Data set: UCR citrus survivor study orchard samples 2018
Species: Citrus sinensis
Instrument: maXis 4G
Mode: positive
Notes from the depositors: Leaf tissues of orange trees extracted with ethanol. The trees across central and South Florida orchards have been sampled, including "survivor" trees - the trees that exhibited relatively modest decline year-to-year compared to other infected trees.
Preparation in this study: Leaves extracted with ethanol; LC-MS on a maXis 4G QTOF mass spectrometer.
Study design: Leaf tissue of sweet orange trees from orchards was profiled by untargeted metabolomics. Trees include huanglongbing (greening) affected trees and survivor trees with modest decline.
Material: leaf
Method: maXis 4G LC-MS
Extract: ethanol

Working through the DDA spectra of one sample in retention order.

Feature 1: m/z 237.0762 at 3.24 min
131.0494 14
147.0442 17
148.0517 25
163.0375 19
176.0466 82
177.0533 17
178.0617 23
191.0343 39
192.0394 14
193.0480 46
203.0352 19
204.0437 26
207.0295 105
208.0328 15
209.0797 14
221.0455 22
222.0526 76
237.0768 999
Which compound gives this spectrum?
Ion C12H13O5+, likely [M+H]+ of C12H12O5; structure open.
Peak formulas, by exact mass: m/z 237.0768 precursor; m/z 222.0526 C11H10O5+•; m/z 221.0455 C11H9O5+; m/z 207.0295 C10H7O5+; m/z 191.0343 C10H7O4+; m/z 178.0617 C10H10O3+•; m/z 176.0466 C10H8O3+•; m/z 148.0517 C9H8O2+•; m/z 147.0442 C9H7O2+; m/z 131.0494 C9H7O+

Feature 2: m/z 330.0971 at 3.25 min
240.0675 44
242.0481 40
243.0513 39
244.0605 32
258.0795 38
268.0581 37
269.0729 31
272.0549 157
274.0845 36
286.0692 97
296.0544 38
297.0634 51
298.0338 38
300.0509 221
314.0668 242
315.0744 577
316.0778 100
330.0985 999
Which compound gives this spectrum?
Ion C17H16NO6+, likely [M+H]+ of C17H15NO6; structure open. Class: Quinolines and derivatives.
Possible structures for C17H15NO6 [M+H]+ (probability): 24% COc1c2c(cc3c1c(=O)c1ccc(O)c(OC)c1n3C)OCO2; 76% not listed
Peak formulas, by exact mass: m/z 330.0985 precursor; m/z 315.0744 C16H13NO6+•; m/z 314.0668 C16H12NO6+; m/z 300.0509 C15H10NO6+; m/z 272.0549 C14H10NO5+; m/z 244.0605 C13H10NO4+

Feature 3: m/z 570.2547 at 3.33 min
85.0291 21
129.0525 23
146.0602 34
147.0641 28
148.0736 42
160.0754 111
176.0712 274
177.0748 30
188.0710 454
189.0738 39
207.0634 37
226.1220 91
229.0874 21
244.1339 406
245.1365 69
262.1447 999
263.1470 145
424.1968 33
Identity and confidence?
Ion C27H40NO12+, likely [M+H]+ of C27H39NO12; structure open.
Peak formulas, by exact mass: m/z 262.1447 C15H20NO3+; m/z 244.1339 C15H18NO2+; m/z 226.1220 C15H16NO+; m/z 188.0710 C11H10NO2+; m/z 176.0712 C10H10NO2+; m/z 160.0754 C10H10NO+

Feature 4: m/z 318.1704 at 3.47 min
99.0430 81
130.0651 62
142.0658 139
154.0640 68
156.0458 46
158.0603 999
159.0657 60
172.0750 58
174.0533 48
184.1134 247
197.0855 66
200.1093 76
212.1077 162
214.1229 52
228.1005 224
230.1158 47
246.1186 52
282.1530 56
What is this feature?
Composition C18H24NO4+; not identified further. Another ion of the same compound would help confirm this.
Peak formulas, by exact mass: m/z 214.1229 C14H16NO+; m/z 212.1077 C14H14NO+; m/z 172.0750 C11H10NO+; m/z 158.0603 C10H8NO+; m/z 142.0658 C10H8N+; m/z 130.0651 C9H8N+

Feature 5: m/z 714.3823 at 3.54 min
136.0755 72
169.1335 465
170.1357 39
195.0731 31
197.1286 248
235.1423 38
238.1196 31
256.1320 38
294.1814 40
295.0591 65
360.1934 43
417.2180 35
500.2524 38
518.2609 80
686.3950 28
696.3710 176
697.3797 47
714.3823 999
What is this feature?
Ion C35H52N7O9+, likely [M+H]+ of C35H51N7O9; structure open. Class: Carboxylic acids and derivatives.
Possible structures for C35H51N7O9 [M+H]+ (probability): 21% CC(C)C1NC(=O)C2CCCN2C(=O)C(C(C)C)NC(=O)C2CCCN2C(=O)C(C(C)O)NC(=O)CNC(=O)C(Cc2ccc(O)cc2)NC1=O (in silico); 79% not listed
Peak formulas, by exact mass: m/z 714.3823 precursor; m/z 697.3797 C35H51N7O8+•; m/z 696.3710 C35H50N7O8+; m/z 518.2609 C25H36N5O7+; m/z 417.2180 C26H29N2O3+; m/z 295.0591 C15H9N3O4+•; m/z 294.1814 C15H24N3O3+; m/z 238.1196 C11H16N3O3+; m/z 197.1286 C10H17N2O2+; m/z 195.0731 C4H11N4O5+; m/z 169.1335 C9H17N2O+; m/z 136.0755 C8H10NO+

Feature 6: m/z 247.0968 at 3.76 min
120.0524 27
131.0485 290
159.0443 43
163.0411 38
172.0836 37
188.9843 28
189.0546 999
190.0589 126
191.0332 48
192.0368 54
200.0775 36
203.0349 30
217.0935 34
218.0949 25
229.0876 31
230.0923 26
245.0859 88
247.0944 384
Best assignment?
Composition C14H15O4+; not identified further. Another ion of the same compound would help confirm this.
Peak formulas, by exact mass: m/z 247.0944 precursor; m/z 191.0332 C10H7O4+; m/z 189.0546 C11H9O3+; m/z 159.0443 C10H7O2+; m/z 131.0485 C9H7O+

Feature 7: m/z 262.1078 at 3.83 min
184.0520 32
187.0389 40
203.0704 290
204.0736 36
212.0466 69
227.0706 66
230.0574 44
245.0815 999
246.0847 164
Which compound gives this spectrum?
Composition C14H16NO4+; not identified further.
Peak formulas, by exact mass: m/z 245.0815 C14H13O4+; m/z 227.0706 C14H11O3+; m/z 203.0704 C12H11O3+; m/z 187.0389 C11H7O3+

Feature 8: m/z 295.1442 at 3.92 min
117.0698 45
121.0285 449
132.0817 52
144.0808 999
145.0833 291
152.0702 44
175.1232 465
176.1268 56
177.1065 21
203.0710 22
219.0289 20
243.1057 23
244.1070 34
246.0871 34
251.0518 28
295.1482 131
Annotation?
Ion C18H19N2O2+, likely [M+H]+ of C18H18N2O2; structure open.
Possible structures for C18H18N2O2 [M+H]+ (probability): 16% CN(CCc1c[nH]c2ccccc12)C(=O)c1ccccc1O (in silico); 84% not listed
Peak formulas, by exact mass: m/z 175.1232 C11H15N2+; m/z 152.0702 C8H10NO2+; m/z 144.0808 C10H10N+; m/z 132.0817 C9H10N+; m/z 121.0285 C7H5O2+; m/z 117.0698 C9H9+

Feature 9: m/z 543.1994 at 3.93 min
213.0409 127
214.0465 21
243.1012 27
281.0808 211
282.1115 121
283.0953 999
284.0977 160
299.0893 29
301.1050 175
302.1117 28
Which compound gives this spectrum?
Composition C30H32NaO8+; not identified further.
Peak formulas, by exact mass: m/z 301.1050 C15H18NaO5+; m/z 283.0953 C15H16NaO4+; m/z 281.0808 C17H13O4+

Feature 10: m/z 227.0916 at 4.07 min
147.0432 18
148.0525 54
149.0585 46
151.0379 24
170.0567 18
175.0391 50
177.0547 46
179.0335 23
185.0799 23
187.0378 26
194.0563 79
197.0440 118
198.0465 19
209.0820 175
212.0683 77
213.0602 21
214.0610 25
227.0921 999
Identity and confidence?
Ion C11H15O5+, likely [M+H]+ of C11H14O5; structure open. Class: Organooxygen compounds.
Peak formulas, by exact mass: m/z 227.0921 precursor; m/z 212.0683 C10H12O5+•; m/z 209.0820 C11H13O4+; m/z 197.0440 C9H9O5+; m/z 179.0335 C9H7O4+; m/z 177.0547 C10H9O3+; m/z 175.0391 C10H7O3+; m/z 170.0567 C8H10O4+•; m/z 148.0525 C9H8O2+•; m/z 147.0432 C9H7O2+

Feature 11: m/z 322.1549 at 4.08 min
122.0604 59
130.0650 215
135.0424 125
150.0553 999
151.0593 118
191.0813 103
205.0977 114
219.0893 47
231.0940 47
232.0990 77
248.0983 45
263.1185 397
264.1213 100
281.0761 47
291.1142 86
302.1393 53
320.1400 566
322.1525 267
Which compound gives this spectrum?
Ion C19H20N3O2+, likely [M+H]+ of C19H19N3O2; structure open.
Peak formulas, by exact mass: m/z 322.1525 precursor; m/z 291.1142 C18H15N2O2+; m/z 263.1185 C17H15N2O+; m/z 205.0977 C11H13N2O2+; m/z 191.0813 C10H11N2O2+; m/z 150.0553 C8H8NO2+; m/z 135.0424 C6H5N3O+•; m/z 130.0650 C9H8N+; m/z 122.0604 C7H8NO+

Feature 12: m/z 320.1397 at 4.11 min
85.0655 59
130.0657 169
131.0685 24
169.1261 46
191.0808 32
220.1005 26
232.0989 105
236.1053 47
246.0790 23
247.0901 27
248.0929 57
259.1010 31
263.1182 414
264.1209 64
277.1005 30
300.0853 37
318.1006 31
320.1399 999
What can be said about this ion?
Ion C19H18N3O2+, likely [M+H]+ of C19H17N3O2; structure open.
Peak formulas, by exact mass: m/z 320.1399 precursor; m/z 263.1182 C17H15N2O+; m/z 232.0989 C16H12N2+•; m/z 191.0808 C10H11N2O2+; m/z 130.0657 C9H8N+; m/z 85.0655 C5H9O+

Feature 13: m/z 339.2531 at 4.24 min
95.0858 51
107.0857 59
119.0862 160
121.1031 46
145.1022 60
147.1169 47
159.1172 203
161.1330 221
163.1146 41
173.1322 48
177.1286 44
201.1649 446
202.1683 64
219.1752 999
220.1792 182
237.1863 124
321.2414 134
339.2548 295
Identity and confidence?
Ion C20H35O4+, likely [M+H]+ of C20H34O4; structure open.
Peak formulas, by exact mass: m/z 339.2548 precursor; m/z 219.1752 C15H23O+; m/z 177.1286 C12H17O+; m/z 173.1322 C13H17+; m/z 161.1330 C12H17+; m/z 159.1172 C12H15+; m/z 147.1169 C11H15+; m/z 145.1022 C11H13+; m/z 119.0862 C9H11+; m/z 107.0857 C8H11+; m/z 95.0858 C7H11+

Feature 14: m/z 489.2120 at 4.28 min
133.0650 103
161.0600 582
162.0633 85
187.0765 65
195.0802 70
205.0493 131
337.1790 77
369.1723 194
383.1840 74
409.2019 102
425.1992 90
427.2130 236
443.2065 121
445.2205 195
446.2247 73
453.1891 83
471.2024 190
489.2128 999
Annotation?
Ion C26H33O9+, likely [M+H]+ of C26H32O9; structure open.
Peak formulas, by exact mass: m/z 489.2128 precursor; m/z 471.2024 C26H31O8+; m/z 443.2065 C25H31O7+; m/z 427.2130 C25H31O6+; m/z 409.2019 C25H29O5+; m/z 337.1790 C22H25O3+; m/z 205.0493 C11H9O4+; m/z 195.0802 C14H11O+; m/z 187.0765 C12H11O2+; m/z 161.0600 C10H9O2+; m/z 133.0650 C9H9O+

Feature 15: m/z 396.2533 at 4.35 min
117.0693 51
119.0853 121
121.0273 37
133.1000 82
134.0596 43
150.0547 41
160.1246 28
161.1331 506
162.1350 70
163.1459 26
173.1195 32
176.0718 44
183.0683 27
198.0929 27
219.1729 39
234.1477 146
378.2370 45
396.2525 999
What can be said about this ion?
Composition C25H34NO3+; not identified further.
Peak formulas, by exact mass: m/z 396.2525 precursor; m/z 161.1331 C12H17+; m/z 150.0547 C8H8NO2+; m/z 134.0596 C8H8NO+; m/z 119.0853 C9H11+; m/z 117.0693 C9H9+

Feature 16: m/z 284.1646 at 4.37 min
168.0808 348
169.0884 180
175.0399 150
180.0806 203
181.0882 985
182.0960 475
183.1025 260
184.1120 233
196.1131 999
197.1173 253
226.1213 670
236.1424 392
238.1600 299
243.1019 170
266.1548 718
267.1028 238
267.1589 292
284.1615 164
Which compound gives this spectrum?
Composition C18H22NO2+; not identified further.
Peak formulas, by exact mass: m/z 284.1615 precursor; m/z 266.1548 C18H20NO+; m/z 238.1600 C17H20N+; m/z 196.1131 C14H14N+; m/z 184.1120 C13H14N+; m/z 182.0960 C13H12N+; m/z 181.0882 C13H11N+•; m/z 180.0806 C13H10N+; m/z 169.0884 C12H11N+•; m/z 168.0808 C12H10N+

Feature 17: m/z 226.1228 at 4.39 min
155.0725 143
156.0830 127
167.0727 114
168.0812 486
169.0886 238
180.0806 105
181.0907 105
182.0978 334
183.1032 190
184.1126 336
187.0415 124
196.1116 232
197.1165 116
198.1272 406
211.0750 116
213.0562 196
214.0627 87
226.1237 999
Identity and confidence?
Composition C15H16NO+; not identified further.
Peak formulas, by exact mass: m/z 226.1237 precursor; m/z 198.1272 C14H16N+; m/z 196.1116 C14H14N+; m/z 184.1126 C13H14N+; m/z 180.0806 C13H10N+; m/z 169.0886 C12H11N+•; m/z 168.0812 C12H10N+; m/z 167.0727 C12H9N+•; m/z 155.0725 C11H9N+•

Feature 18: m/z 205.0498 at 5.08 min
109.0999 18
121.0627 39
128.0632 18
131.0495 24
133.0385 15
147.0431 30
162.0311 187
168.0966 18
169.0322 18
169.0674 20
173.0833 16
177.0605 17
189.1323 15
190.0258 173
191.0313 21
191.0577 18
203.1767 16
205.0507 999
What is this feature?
Composition C11H9O4+; not identified further.
Possible structures for C11H8O4 [M+H]+ (probability): 10% 4-methoxyfuro[2,3-f][1]benzofuran-8-ol, COc1c2ccoc2c(O)c2ccoc12; 6% 8-methoxy-2-oxochromene-5-carbaldehyde, COc1ccc(C=O)c2ccc(=O)oc12; 5% Cc1cc2oc3cc(C)oc3c(=O)c2o1; 79% not listed
Peak formulas, by exact mass: m/z 205.0507 precursor; m/z 190.0258 C10H6O4+•; m/z 162.0311 C9H6O3+•; m/z 131.0495 C9H7O+

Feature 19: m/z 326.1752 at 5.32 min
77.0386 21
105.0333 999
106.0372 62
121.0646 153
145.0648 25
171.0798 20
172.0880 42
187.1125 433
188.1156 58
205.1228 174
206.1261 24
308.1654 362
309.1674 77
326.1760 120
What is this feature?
Ion C20H24NO3+, likely [M+H]+ of C20H23NO3; structure open.
Peak formulas, by exact mass: m/z 326.1760 precursor; m/z 308.1654 C20H22NO2+; m/z 205.1228 C13H17O2+; m/z 187.1125 C13H15O+; m/z 121.0646 C8H9O+; m/z 105.0333 C7H5O+

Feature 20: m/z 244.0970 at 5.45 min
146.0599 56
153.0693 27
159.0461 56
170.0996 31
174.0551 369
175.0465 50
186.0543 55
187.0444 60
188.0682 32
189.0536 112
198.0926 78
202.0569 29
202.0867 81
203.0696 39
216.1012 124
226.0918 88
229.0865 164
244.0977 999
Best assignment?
Composition C14H14NO3+; not identified further.
Peak formulas, by exact mass: m/z 244.0977 precursor; m/z 216.1012 C13H14NO2+; m/z 203.0696 C12H11O3+; m/z 202.0867 C12H12NO2+; m/z 186.0543 C11H8NO2+; m/z 174.0551 C10H8NO2+; m/z 153.0693 C12H9+; m/z 146.0599 C9H8NO+
